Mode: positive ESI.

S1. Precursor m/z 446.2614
strong (>30%): 86.0965 [C5H12N+]
medium (5-30%): 60.0449 [C2H6NO+] 155.1179 [C8H15N2O+] 173.1285 [C8H17N2O2+] 184.0717 [C7H10N3O3+] 202.0822 [C7H12N3O4+] 245.1858 [C12H25N2O3+] 269.1609 [C12H21N4O3+ loss of C7H15NO4] 287.1715 [C12H23N4O4+ loss of C7H13NO3] 297.1559 [C13H21N4O4+ loss of C6H15NO3] 315.1667 [C13H23N4O5+ loss of C6H13NO2]
weak (<5%): 69.0702 70.0653 72.0811 84.0810 87.0555 115.0503 127.1228 129.1021 132.1018 141.1025 156.0764 157.0608 159.0917 174.0872 183.1124 201.1230 [C9H17N2O3+] 272.1759
What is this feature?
Ion C19H36N5O7+, likely [M+H]+ of C19H35N5O7; structure open. Confidence 0.92. Retention time: 2.6 min.

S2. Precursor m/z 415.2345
strong (>30%): 70.0654 [C4H8N+] 86.0965 [C5H12N+] 159.0917 [C10H11N2+] 170.0600 [C11H8NO+] 229.1547 [C11H21N2O3+ loss of C11H10N2O]
medium (5-30%): 72.0811 [C4H10N+] 84.0444 [C4H6NO+] 84.0808 [C5H10N+] 110.0713 [C5H8N3+] 120.0806 [C8H10N+] 129.1021 [C6H13N2O+] 130.0652 [C9H8N+] 132.0806 [C9H10N+] 143.1179 [C7H15N2O+] 155.0814 [C7H11N2O2+] 171.1130 [C8H15N2O2+] 183.1490 [C10H19N2O+] 199.1805 [C11H23N2O+] 239.1185 [C15H15N2O+ loss of C7H16N2O3] 245.1857 [C12H25N2O3+ loss of C10H6N2O] 256.1443 [C15H18N3O+ loss of C7H13NO3] 284.1390 [C16H18N3O2+ loss of C6H13NO2] 398.2074 [C22H28N3O4+ loss of NH3] 415.2337 [precursor]
weak (<5%): 112.1121 [C7H14N+] 136.0755 [C8H10NO+] 211.1439 [C11H19N2O2+] 267.1102
Annotation?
Ion C22H31N4O4+, likely [M+H]+ of C22H30N4O4; structure open. Confidence 0.99. Retention time: 3.6 min.
Ranked candidates for C22H30N4O4 [M+H]+: 49% CCC(C)C(NC(=O)C1CCCN1C(=O)C(N)Cc1c[nH]c2ccccc12)C(=O)O; 5% CC(C)CC(NC(=O)C1CCCN1C(=O)C(N)Cc1c[nH]c2ccccc12)C(=O)O; 46% something else

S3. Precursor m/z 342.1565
strong (>30%): 70.0654 110.0713 [C5H8N3+]
medium (5-30%): 86.0965 156.0768 [C6H10N3O2+ loss of C11H10N2O] 183.1491 211.1442 229.1547 324.1456 [C17H18N5O2+ loss of H2O] 342.1559 [precursor]
weak (<5%): 72.0810 83.0605 [C4H7N2+] 84.0809 93.0446 120.0810 129.1022 138.0661 [C6H8N3O+] 159.0917 [C10H11N2+ loss of C7H9N3O3] 165.0772 [C7H9N4O+ loss of C10H11NO2] 169.0759 170.0594 188.0707 [C11H10NO2+ loss of C6H10N4O] 195.0877 [C8H11N4O2+ loss of C9H9NO] 205.0972 [C11H13N2O2+ loss of C6H7N3O] 245.1861 296.1507 [C16H18N5O+ loss of CH2O2] 296.1957
Best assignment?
Level 3: C17H19N5O3 | [M+H]+ | His Trp from METLIN or isomer | C(N)(Cc1c[nH]cn1)C(=O)NC(Cc1c[nH]c2ccccc12)C(=O)O. Retention time: 2.9 min.

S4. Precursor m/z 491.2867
strong (>30%): 86.0965 [C5H12N+] 116.0706 [C5H10NO2+] 136.0757 [C8H10NO+] 185.1648 [C10H21N2O+] 213.1597 [C11H21N2O2+] 279.1339 [C14H19N2O4+]
medium (5-30%): 70.0654 [C4H8N+] 72.0810 [C4H10N+] 331.2011 [C19H27N2O3+ loss of C6H12N2O3] 376.2243
weak (<5%): 69.0702 84.0808 91.0542 114.0552 119.0490 120.0806 121.0648 129.1018 147.0446 159.0918 169.1331 183.1490 [C10H19N2O+] 211.1440 235.1444 262.1068 [C14H16NO4+] 263.1391 280.1351 303.2064
Identity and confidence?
Ion C25H39N4O6+, likely [M+H]+ of C25H38N4O6; structure open. Confidence 0.98. Retention time: 2.7 min.
Ranked candidates for C25H38N4O6 [M+H]+: 8% CC(C)CC(N)C(=O)NC(C(=O)NC(Cc1ccc(O)cc1)C(=O)N1CCCC1C(=O)O)C(C)C (in silico); 3% CCC(C)C(N)C(=O)NC(C(=O)NC(Cc1ccc(O)cc1)C(=O)N1CCCC1C(=O)O)C(C)C (in silico); 89% something else

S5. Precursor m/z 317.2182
strong (>30%): 84.0808 [C5H10N+] 86.0965 [C5H12N+] 129.1021 [C6H13N2O+ loss of C8H16N2O3] 147.1123 [C6H15N2O2+ loss of C8H14N2O2] 204.1341 [C8H18N3O3+ loss of C6H11NO] 317.2176 [precursor]
medium (5-30%): 70.0654 [C4H8N+] 72.0810 [C4H10N+] 87.0998 110.0714 [C5H8N3+] 120.0808 [C8H10N+ loss of C6H19N3O4] 130.0862 [C6H12NO2+ loss of C8H17N3O2] 132.0807 [C9H10N+ loss of C5H19N3O4] 141.1020 [C7H13N2O+ loss of C7H16N2O3] 143.1177 [C7H15N2O+ loss of C7H14N2O3] 144.0805 [C10H10N+ loss of C4H19N3O4] 146.1174 [C7H16NO2+ loss of C7H13N3O2] 159.0916 [C10H11N2+ loss of C4H18N2O4] 173.1284 [C8H17N2O2+ loss of C6H12N2O2] 186.1234 [C8H16N3O2+ loss of C6H13NO2] 188.0706 205.0971 301.1544
weak (<5%): 130.0654 [C9H8N+ loss of C5H21N3O4] 136.0757 [C8H10NO+ loss of C6H19N3O3] 150.0913 [C9H12NO+ loss of C5H17N3O3] 170.0601 [C11H8NO+ loss of C3H21N3O3] 187.1073 [C8H15N2O3+ loss of C6H14N2O]
Best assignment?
The ion is C14H29N4O4+. Likely class: Polypeptides. Confidence 1.00. Retention time: 3.1 min.

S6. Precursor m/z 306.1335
strong (>30%): 70.0654 [C4H8N+] 84.0809 [C5H10N+] 86.0965 [C5H12N+] 97.0284 [C5H5O2+] 126.0913 [C7H12NO+ loss of C9H8O4] 170.0962 [C12H12N+ loss of C4H8O5] 198.1276 [C14H16N+ loss of C2H4O5] 226.1225 [C15H16NO+ loss of CH4O4] 244.1331 [C15H18NO2+ loss of CH2O3] 288.1227 [C16H18NO4+ loss of H2O] 306.1334 [precursor]
medium (5-30%): 72.0810 [C4H10N+] 91.0541 [C7H7+] 98.0601 [C5H8NO+] 98.0964 [C6H12N+] 110.0713 117.0698 [C9H9+ loss of C7H11NO5] 120.0807 [C8H10N+ loss of C8H10O5] 126.0549 [C6H8NO2+ loss of C10H12O3] 129.1022 143.0338 [C6H7O4+ loss of C10H13NO] 155.0853 [C12H11+ loss of C4H9NO5] 157.1009 [C12H13+ loss of C4H7NO5] 196.1120 [C14H14N+ loss of C2H6O5] 200.1434 [C14H18N+ loss of C2H2O5] 214.1223 [C14H16NO+ loss of C2H4O4] 216.1382 [C14H18NO+ loss of C2H2O4] 242.1176 [C15H16NO2+ loss of CH2O2 + H2O]
Identity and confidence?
The ion is C16H20NO5+. Confidence 0.99. Retention time: 3.1 min.

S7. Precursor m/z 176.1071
strong (>30%): 105.0699 [C8H9+ loss of C3H5NO] 176.1069 [precursor]
medium (5-30%): 91.0542 [C7H7+ loss of C4H7NO] 158.0964 [C11H12N+ loss of H2O]
weak (<5%): 56.0500 79.0545
Best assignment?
The ion is C11H14NO+. Confidence 1.00. Retention time: 3.3 min.

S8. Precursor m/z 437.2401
strong (>30%): 86.0965 [C5H12N+] 120.0807 [C8H10N+] 176.1068 [C11H14NO+] 189.1232 [C8H17N2O3+]
medium (5-30%): 70.0654 [C4H8N+] 72.0810 [C4H10N+] 74.0603 [C3H8NO+] 84.0810 [C5H10N+] 110.0713 [C5H8N3+] 129.1020 [C6H13N2O+] 186.0911 [C12H12NO+] 187.1439 [C9H19N2O2+] 197.1283 [C10H17N2O2+] 215.1390 [C10H19N2O3+] 221.1284 [C12H17N2O2+] 231.1128 [C13H15N2O2+] 249.1233 [C13H17N2O3+ loss of C8H16N2O3] 344.1974 [C19H26N3O3+ loss of C2H7NO3]
weak (<5%): 84.0446 101.0708 136.0761 [C8H10NO+] 143.1179 156.0768 159.0918 169.1331 203.1178 290.1719 419.2274
What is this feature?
Ion C21H33N4O6+, likely [M+H]+ of C21H32N4O6; structure open. Confidence 0.96. Retention time: 3.1 min.

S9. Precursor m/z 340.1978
strong (>30%): 110.0713 [C5H8N3+] 144.0655 [C6H10NO3+ loss of C9H16N4O] 156.0768 [C6H10N3O2+ loss of C9H16N2O2]
medium (5-30%): 86.0965 [C5H12N+] 209.1035 [C9H13N4O2+ loss of C6H13NO2] 223.1556 [C11H19N4O+ loss of C4H7NO3] 227.1137 [C9H15N4O3+ loss of C6H11NO] 251.1502 [C12H19N4O2+ loss of C3H7NO2] 340.1987 [precursor]
weak (<5%): 70.0654 [C4H8N+] 72.0811 83.0605 84.0809 95.0605 98.0603 100.0758 120.0807 138.0662 157.1336 [C8H17N2O+ loss of C7H9N3O3] 166.0605 178.1341 181.1086 185.1281 304.1773 305.1612 322.1867
What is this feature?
Ion C15H26N5O4+, likely [M+H]+ of C15H25N5O4; structure open. Confidence 0.94. Retention time: 2.6 min.
Ranked candidates for C15H25N5O4 [M+H]+: 46% CCC(C)C(NC(=O)C(C)N)C(=O)NC(Cc1cnc[nH]1)C(=O)O; 5% CC(C)CC(NC(=O)C(C)N)C(=O)NC(Cc1cnc[nH]1)C(=O)O; 49% something else

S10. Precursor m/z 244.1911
strong (>30%): 198.1851 [C12H24NO+ loss of CH2O2]
medium (5-30%): 70.0654 84.0808 [C5H10N+ loss of C8H16O3] 86.0965 [C5H12N+ loss of C8H14O3] 129.1022 142.1226 170.0599 244.1904 [precursor]
weak (<5%): 69.0701 [C5H9+ loss of C8H17NO3] 95.0855 [C7H11+ loss of C6H15NO3] 110.0713 120.0807 124.1117 130.0861 [C6H12NO2+ loss of C7H14O] 132.0808 132.1020 [C6H14NO2+ loss of C7H12O] 142.0861 147.0762 147.1127 156.1385 [C9H18NO+ loss of C4H8O2] 180.1743 187.0865 198.1477
Which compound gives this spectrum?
Level 3: related to the [M+H]+ ion of a known compound, CCC=CCCCNC(C(=O)O)C(C)C, with +CH2O (+30.0106 Da). Ion C13H26NO3+, neutral C13H25NO3. The link is tentative. Retention time: 3.4 min.

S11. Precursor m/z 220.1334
strong (>30%): 84.0809 [C5H10N+ loss of C8H8O2] 105.0700 [C8H9+ loss of C5H9NO2] 110.0713 146.0963 [C10H12N+ loss of C3H6O2] 148.1120 [C10H14N+ loss of C3H4O2] 174.1278 [C12H16N+ loss of CH2O2] 176.1435 [C12H18N+ loss of CO2] 202.1226 [C13H16NO+ loss of H2O] 220.1333 [precursor]
medium (5-30%): 69.0701 [C5H9+ loss of C8H9NO2] 70.0655 [C4H8N+ loss of C9H10O2] 71.0495 [C4H7O+ loss of C9H11NO] 72.0810 [C4H10N+ loss of C9H8O2] 86.0966 [C5H12N+ loss of C8H6O2] 91.0543 [C7H7+ loss of C6H11NO2] 93.0698 [C7H9+ loss of C6H9NO2] 99.0439 [C5H7O2+ loss of C8H11N] 118.0650 [C8H8N+ loss of C5H10O2] 120.0809 [C8H10N+ loss of C5H8O2] 121.0839 122.0965 [C8H12N+ loss of C5H6O2] 129.1021 131.0858 132.0808 [C9H10N+ loss of C4H8O2] 146.0600 [C9H8NO+ loss of C4H10O] 147.1040 [C10H13N+•] 147.1167 [C11H15+ loss of C2H3NO2] 159.1038
Best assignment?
Ion C13H18NO2+, likely [M+H]+ of C13H17NO2; structure open. Confidence 0.82. Retention time: 3.3 min.

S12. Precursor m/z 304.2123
strong (>30%): 72.0811 [C4H10N+] 244.1907 [C13H26NO3+ loss of C2H4O2] 304.2121 [precursor]
medium (5-30%): 55.0547 [C4H7+] 70.0654 [C4H8N+] 71.0858 [C5H11+] 74.0603 [C3H8NO+] 79.0544 [C6H7+] 81.0701 [C6H9+] 84.0809 [C5H10N+] 86.0965 [C5H12N+] 88.1121 [C5H14N+] 102.0549 [C4H8NO2+] 107.0491 [C7H7O+ loss of C8H23NO4] 110.0712 111.0441 [C6H7O2+ loss of C9H23NO3] 120.0808 [C8H10N+ loss of C7H20O5] 129.1022 135.0440 [C8H7O2+ loss of C7H23NO3] 142.0863 [C7H12NO2+ loss of C8H18O3] 158.1178 [C8H16NO2+ loss of C7H14O3] 175.1188 198.1487 [C11H20NO2+ loss of C4H10O3] 226.1188 226.1802 [C13H24NO2+ loss of C2H6O3] 242.2114 [C14H28NO2+ loss of CH2O3] 268.1909 [C15H26NO3+ loss of 2 H2O] 286.2013 [C15H28NO4+ loss of H2O]
Which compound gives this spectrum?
Tentative composition C15H30NO5+. Confidence 0.71. Retention time: 3.0 min.

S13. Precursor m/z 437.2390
strong (>30%): 72.0810 [C4H10N+] 74.0603 [C3H8NO+] 120.0807 [C8H10N+] 143.1179 [C7H15N2O+] 166.0862 [C9H12NO2+] 171.1128 [C8H15N2O2+] 267.1339 [C13H19N2O4+ loss of C8H14N2O2]
medium (5-30%): 58.0657 [C3H8N+] 70.0654 [C4H8N+] 86.0965 [C5H12N+] 110.0711 [C5H8N3+] 156.0767 [C6H10N3O2+] 201.1233 [C9H17N2O3+] 221.1287 [C12H17N2O2+] 227.1387 [C11H19N2O3+] 235.1196 [C11H15N4O2+] 249.1233 [C13H17N2O3+ loss of C8H16N2O3] 253.1297 [C11H17N4O3+ loss of C10H16O3] 272.1601 [C12H22N3O4+ loss of C9H11NO2] 277.1176 [C14H17N2O4+ loss of C7H16N2O2] 348.1912 [C18H26N3O4+ loss of C3H7NO2] 419.2282 [C21H31N4O5+ loss of H2O]
weak (<5%): 56.0500 [C3H6N+] 84.0445 [C4H6NO+] 173.1282 203.1176 [C12H15N2O+] 231.1138 437.2404 [precursor]
What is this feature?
Ion C21H33N4O6+, likely [M+H]+ of C21H32N4O6; structure open. Confidence 0.96. Retention time: 2.7 min.
Ranked candidates for C21H32N4O6 [M+H]+: 13% CC(C)CC(NC(=O)CN)C(=O)NC(C(=O)NC(Cc1ccccc1)C(=O)O)C(C)O (in silico); 87% something else

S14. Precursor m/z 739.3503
strong (>30%): 86.0965 [C5H12N+] 136.0757 [C8H10NO+] 201.1232 [C9H17N2O3+] 229.1183 [C10H17N2O4+]
medium (5-30%): 74.0603 [C3H8NO+] 183.1127 [C9H15N2O2+] 217.0818 [C8H13N2O5+] 251.1025 [C12H15N2O4+] 279.0976 [C13H15N2O5+] 295.1649 [C15H23N2O4+] 312.1557 [C14H22N3O5+] 330.1663 [C14H24N3O6+] 445.1932 [C18H29N4O9+]
weak (<5%): 70.0655 [C4H8N+] 72.0809 84.0443 88.0393 110.0712 120.0809 [C8H10N+] 141.1025 [C7H13N2O+] 156.1017 171.0771 [C7H11N2O3+] 189.0870 [C7H13N2O4+] 206.0807 215.1392 294.1444 319.1640 427.1813
What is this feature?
Ion C33H51N6O13+, likely [M+H]+ of C33H50N6O13; structure open. Confidence 0.97. Retention time: 3.6 min.

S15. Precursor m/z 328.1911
strong (>30%): 283.1329 [C18H19O3+ loss of C2H7N] 328.1903 [precursor]
medium (5-30%): 58.0656 [C3H8N+] 69.0701 [C5H9+] 70.0654 [C4H8N+] 72.0810 [C4H10N+] 84.0809 [C5H10N+] 86.0965 [C5H12N+] 110.0713 120.0808 [C8H10N+] 129.1021 170.0601 [C11H8NO+ loss of C9H18O2] 223.1119 [C16H15O+ loss of C4H11NO2] 227.0695 [C14H11O3+ loss of C6H15N] 229.1551 241.0858 [C15H13O3+ loss of C5H13N] 242.0937 [C15H14O3+•] 251.1062 [C17H15O2+ loss of C3H11NO] 265.1223 [C18H17O2+ loss of C2H9NO] 287.1509 [C17H21NO3+•]
weak (<5%): 128.0704 131.0490 132.0808 159.0916 183.0436 [C12H7O2+ loss of C8H19NO] 205.1006 233.0964 [C17H13O+ loss of C3H13NO2] 255.1382
What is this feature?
The ion is best explained as C20H26NO3+. Retention time: 3.6 min.

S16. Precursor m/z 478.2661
strong (>30%): 72.0810 [C4H10N+] 129.1022 [C6H13N2O+] 157.0972 [C7H13N2O2+] 214.1186 [C9H16N3O3+] 285.1921 [C13H25N4O3+ loss of C10H11NO3]
medium (5-30%): 70.0655 [C4H8N+] 120.0807 [C8H10N+] 166.0862 [C9H12NO2+] 169.0971 [C8H13N2O2+] 186.1235 [C8H16N3O2+] 265.1547 [C14H21N2O3+] 313.1870 [C14H25N4O4+ loss of C9H11NO2]
weak (<5%): 55.0547 84.0808 86.0964 [C5H12N+] 87.0553 115.0500 [C4H7N2O2+] 116.0703 126.1275 130.0867 136.0760 143.1179 211.1443 219.1490 361.1876 379.1987 478.2653 [precursor]
Annotation?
Ion C23H36N5O6+, likely [M+H]+ of C23H35N5O6; structure open. Confidence 1.00. Retention time: 2.8 min.
Ranked candidates for C23H35N5O6 [M+H]+: 24% CC(C)C(N)C(=O)NCC(=O)NCC(=O)NC(C(=O)NC(Cc1ccccc1)C(=O)O)C(C)C (in silico); 76% something else

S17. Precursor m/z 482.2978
strong (>30%): 70.0654 [C4H8N+] 155.0815 [C7H11N2O2+] 254.1498 [C12H20N3O3+] 339.2391 [C17H31N4O3+ loss of C6H9NO3]
medium (5-30%): 72.0811 [C4H10N+] 86.0965 [C5H12N+] 110.0713 [C5H8N3+] 116.0707 [C5H10NO2+] 120.0805 [C8H10N+] 127.0865 [C6H11N2O+] 136.0759 [C8H10NO+] 156.0769 [C6H10N3O2+] 157.0801 183.1491 [C10H19N2O+] 187.1441 [C9H19N2O2+] 199.1077 [C9H15N2O3+] 211.1447 [C11H19N2O2+] 226.1553 [C11H20N3O2+] 227.1028 [C10H15N2O4+] 229.1549 [C11H21N2O3+] 255.1458 [C11H19N4O3+] 268.1649 [C13H22N3O3+] 367.2342 [C18H31N4O4+ loss of C5H9NO2]
weak (<5%): 74.0603 84.0809 [C5H10N+] 129.1019 [C6H13N2O+] 159.0916 [C10H11N2+] 250.1183 [C12H16N3O3+]
What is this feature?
Ion C23H40N5O6+, likely [M+H]+ of C23H39N5O6; structure open. Likely class: Polypeptides. Confidence 0.96. Retention time: 2.9 min.

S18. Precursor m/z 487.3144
strong (>30%): 86.0965 [C5H12N+] 129.1022 [C6H13N2O+] 199.1804 [C11H23N2O+] 243.1333 [C11H19N2O4+]
medium (5-30%): 70.0654 [C4H8N+] 72.0811 [C4H10N+] 84.0445 [C4H6NO+] 84.0809 [C5H10N+] 132.1019 [C6H14NO2+] 197.1284 [C10H17N2O2+] 227.1754 [C12H23N2O2+] 261.1444 [C11H21N2O5+] 356.2271
weak (<5%): 69.0703 87.0554 102.0549 [C4H8NO2+] 110.0714 [C5H8N3+] 120.0812 129.0657 [C5H9N2O2+] 130.0859 136.0755 147.1131 159.0918 186.1240 215.1392 [C10H19N2O3+] 225.1222 328.2322 338.2174 [C15H32NO7+ loss of C8H11N3]
What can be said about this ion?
Ion C23H43N4O7+, likely [M+H]+ of C23H42N4O7; structure open. Confidence 0.93. Retention time: 3.2 min.

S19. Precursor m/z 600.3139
strong (>30%): 110.0713 [C5H8N3+] 187.1076 [C8H15N2O3+] 223.1553 [C11H19N4O+] 251.1502 [C12H19N4O2+] 396.2029
medium (5-30%): 70.0654 [C4H8N+] 86.0964 [C5H12N+] 136.0755 [C8H10NO+] 138.0663 [C6H8N3O+] 178.1339 [C10H16N3+] 350.1706 [C17H24N3O5+] 351.1800 [C19H27O6+] 414.2132 [C21H28N5O4+ loss of C8H14N2O3]
weak (<5%): 84.0809 120.0810 121.0396 129.1020 166.0610 206.1291 [C11H16N3O+] 226.1551 233.1260 234.1247 261.1230 [C14H17N2O3+] 289.1533 290.1600 [C13H24NO6+] 368.2076 378.1925 600.3151 [precursor]
Which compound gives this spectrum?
Ion C29H42N7O7+, likely [M+H]+ of C29H41N7O7; structure open. Confidence 0.92. Retention time: 3.0 min.
Ranked candidates for C29H41N7O7 [M+H]+: 10% CCC(C)C(NC(=O)C(N)Cc1cnc[nH]1)C(=O)NC(Cc1ccc(O)cc1)C(=O)N1CCCC1C(=O)NC(C)C(=O)O (in silico); 4% CC(C)CC(NC(=O)C(N)Cc1cnc[nH]1)C(=O)NC(Cc1ccc(O)cc1)C(=O)N1CCCC1C(=O)NC(C)C(=O)O (in silico); 86% something else

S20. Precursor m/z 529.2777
strong (>30%): 110.0712 [C5H8N3+] 223.1554 [C11H19N4O+] 251.1502 [C12H19N4O2+] 396.2027 [C21H26N5O3+ loss of C5H11NO3]
medium (5-30%): 70.0654 [C4H8N+] 72.0810 [C4H10N+] 86.0965 [C5H12N+] 116.0705 [C5H10NO2+] 120.0809 [C8H10N+] 129.1021 [C6H13N2O+] 136.0757 [C8H10NO+] 138.0661 [C6H8N3O+] 178.1337 [C10H16N3+] 206.1285 [C11H16N3O+] 279.1346 414.2129 [C21H28N5O4+ loss of C5H9NO2]
weak (<5%): 83.0605 84.0808 87.0553 95.0604 143.1176 156.0768 166.0609 [C7H8N3O2+] 171.1132 228.1341 234.1236 249.1595 290.1617
Best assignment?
Ion C26H37N6O6+, likely [M+H]+ of C26H36N6O6; structure open. Confidence 1.00. Retention time: 3.1 min.

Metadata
Source given for the study: environmental samples
Mass spectrometer: Q Exactive
Study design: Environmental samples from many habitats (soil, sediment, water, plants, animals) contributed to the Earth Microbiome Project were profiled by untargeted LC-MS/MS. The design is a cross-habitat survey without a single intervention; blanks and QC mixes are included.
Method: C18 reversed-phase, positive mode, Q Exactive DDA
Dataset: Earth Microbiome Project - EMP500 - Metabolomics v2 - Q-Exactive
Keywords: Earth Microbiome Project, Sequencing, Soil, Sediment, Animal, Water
